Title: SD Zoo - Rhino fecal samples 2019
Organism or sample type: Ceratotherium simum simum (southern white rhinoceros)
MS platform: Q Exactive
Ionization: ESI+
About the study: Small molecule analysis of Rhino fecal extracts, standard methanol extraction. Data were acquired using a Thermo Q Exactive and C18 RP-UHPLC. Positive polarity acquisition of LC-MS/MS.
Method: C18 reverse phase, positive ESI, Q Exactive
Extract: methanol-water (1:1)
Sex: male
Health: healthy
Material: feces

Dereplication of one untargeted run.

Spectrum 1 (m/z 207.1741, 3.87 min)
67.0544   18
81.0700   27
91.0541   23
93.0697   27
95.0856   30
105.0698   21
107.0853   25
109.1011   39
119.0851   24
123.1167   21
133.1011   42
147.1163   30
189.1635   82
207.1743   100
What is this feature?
The ion is C14H23O+.
Peak formulas, by exact mass: 207.1743 C14H23O+ (precursor) | 189.1635 C14H21+ (H2O lost) | 147.1163 C11H15+ (C3H8O lost) | 133.1011 C10H13+ (C4H10O lost) | 123.1167 C9H15+ (C5H8O lost) | 119.0851 C9H11+ (C5H12O lost) | 109.1011 C8H13+ (C6H10O lost) | 107.0853 C8H11+ | 105.0698 C8H9+ | 95.0856 C7H11+ | 93.0697 C7H9+ | 91.0541 C7H7+ | 81.0700 C6H9+ | 67.0544 C5H7+

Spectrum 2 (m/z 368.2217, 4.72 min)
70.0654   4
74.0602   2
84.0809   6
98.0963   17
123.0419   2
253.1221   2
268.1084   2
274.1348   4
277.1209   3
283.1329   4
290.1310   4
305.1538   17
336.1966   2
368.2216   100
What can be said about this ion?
Ion formula probably C23H30NO3+.
Peak formulas, by exact mass: 368.2216 C23H30NO3+ (precursor) | 336.1966 C22H26NO2+ (CH4O lost) | 305.1538 C21H21O2+ (C2H9NO lost) | 283.1329 C18H19O3+ (C5H11N lost) | 274.1348 C20H18O+• | 268.1084 C17H16O3+• | 253.1221 C17H17O2+ | 98.0963 C6H12N+ | 84.0809 C5H10N+ | 74.0602 C3H8NO+ | 70.0654 C4H8N+

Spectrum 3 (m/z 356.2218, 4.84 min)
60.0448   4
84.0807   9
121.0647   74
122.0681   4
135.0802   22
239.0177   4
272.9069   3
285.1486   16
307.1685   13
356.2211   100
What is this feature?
The ion is C22H30NO3+.
Peak formulas, by exact mass: 356.2211 C22H30NO3+ (precursor) | 307.1685 C21H23O2+ (CH7NO lost) | 285.1486 C18H21O3+ (C4H9N lost) | 135.0802 C9H11O+ | 121.0647 C8H9O+ | 84.0807 C5H10N+ | 60.0448 C2H6NO+

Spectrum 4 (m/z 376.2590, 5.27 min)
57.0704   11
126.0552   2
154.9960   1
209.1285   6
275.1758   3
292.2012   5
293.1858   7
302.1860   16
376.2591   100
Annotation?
The ion is C21H34N3O3+. Class: Benzene and substituted derivatives.
Peak formulas, by exact mass: 376.2591 C21H34N3O3+ (precursor) | 302.1860 C17H24N3O2+ (C4H10O lost) | 293.1858 C16H25N2O3+ (C5H9N lost) | 292.2012 C16H26N3O2+ (C5H8O lost) | 275.1758 C16H23N2O2+ | 209.1285 C11H17N2O2+ | 126.0552 C6H8NO2+ | 57.0704 C4H9+

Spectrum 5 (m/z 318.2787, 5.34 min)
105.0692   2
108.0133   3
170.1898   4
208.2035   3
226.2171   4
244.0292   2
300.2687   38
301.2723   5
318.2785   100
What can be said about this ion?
The ion is C21H36NO+. Class: Organonitrogen compounds.
Peak formulas, by exact mass: 318.2785 C21H36NO+ (precursor) | 300.2687 C21H34N+ (H2O lost) | 226.2171 C14H28NO+ (C7H8 lost) | 170.1898 C11H24N+ | 105.0692 C8H9+

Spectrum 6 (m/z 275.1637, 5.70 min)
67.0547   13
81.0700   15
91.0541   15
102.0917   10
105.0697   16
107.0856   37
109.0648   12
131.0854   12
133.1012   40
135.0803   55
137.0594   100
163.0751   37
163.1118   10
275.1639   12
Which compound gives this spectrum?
The ion is C17H23O3+.
Peak formulas, by exact mass: 275.1639 C17H23O3+ (precursor) | 163.1118 C11H15O+ | 163.0751 C10H11O2+ | 137.0594 C8H9O2+ | 135.0803 C9H11O+ | 133.1012 C10H13+ | 131.0854 C10H11+ | 109.0648 C7H9O+ | 107.0856 C8H11+ | 105.0697 C8H9+ | 91.0541 C7H7+ | 81.0700 C6H9+ | 67.0547 C5H7+

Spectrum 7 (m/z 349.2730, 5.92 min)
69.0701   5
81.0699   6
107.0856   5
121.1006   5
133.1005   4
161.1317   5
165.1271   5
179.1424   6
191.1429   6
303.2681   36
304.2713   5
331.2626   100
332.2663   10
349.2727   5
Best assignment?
The ion is C22H37O3+.
Peak formulas, by exact mass: 349.2727 C22H37O3+ (precursor) | 331.2626 C22H35O2+ (H2O lost) | 303.2681 C21H35O+ (CH2O2 lost) | 191.1429 C13H19O+ | 179.1424 C12H19O+ | 165.1271 C11H17O+ | 161.1317 C12H17+ | 133.1005 C10H13+ | 121.1006 C9H13+ | 107.0856 C8H11+ | 81.0699 C6H9+ | 69.0701 C5H9+

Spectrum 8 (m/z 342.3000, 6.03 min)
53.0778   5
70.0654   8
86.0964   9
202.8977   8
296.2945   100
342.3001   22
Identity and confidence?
The ion is C20H40NO3+. Class: Carboxylic acids and derivatives.
Chance of each structure for C20H39NO3 [M+H]+: 2-acetamidooctadecanoic acid, CCCCCCCCCCCCCCCCC(NC(C)=O)C(=O)O, p=0.15 | 3-methyl-2-(tetradecanoylamino)pentanoic acid, CCCCCCCCCCCCCC(=O)NC(C(=O)O)C(C)CC, p=0.04 | not listed, p=0.81
Peak formulas, by exact mass: 342.3001 C20H40NO3+ (precursor) | 296.2945 C19H38NO+ (CH2O2 lost) | 86.0964 C5H12N+ | 70.0654 C4H8N+

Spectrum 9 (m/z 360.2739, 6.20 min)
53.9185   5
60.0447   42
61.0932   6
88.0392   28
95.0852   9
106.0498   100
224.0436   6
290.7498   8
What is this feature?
C19H38NO5+; most likely C19H37NO5 as [M+H]+. No structure assigned. Class: Carboxylic acids and derivatives.
Chance of each structure for C19H37NO5 [M+H]+: O=C(CCCCCCCCCCCCCCCO)NC(CO)C(=O)O (in silico), p=0.10 | 3-hydroxyhexadecanoyl serine, CCCCCCCCCCCCCC(O)CC(=O)NC(CO)C(=O)O (in silico), p=0.04 | not listed, p=0.86
Peak formulas, by exact mass: 106.0498 C3H8NO3+ | 95.0852 C7H11+ | 88.0392 C3H6NO2+ | 60.0447 C2H6NO+

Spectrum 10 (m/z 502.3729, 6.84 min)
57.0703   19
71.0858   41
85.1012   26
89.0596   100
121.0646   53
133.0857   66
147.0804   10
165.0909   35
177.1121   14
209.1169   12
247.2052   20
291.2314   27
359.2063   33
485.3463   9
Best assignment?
The ion is C27H52NO7+. Class: Benzene and substituted derivatives.
Peak formulas, by exact mass: 485.3463 C27H49O7+ (NH3 lost) | 359.2063 C18H31O7+ | 247.2052 C17H27O+ | 209.1169 C12H17O3+ | 165.0909 C10H13O2+ | 147.0804 C10H11O+ | 121.0646 C8H9O+ | 85.1012 C6H13+ | 71.0858 C5H11+ | 57.0703 C4H9+
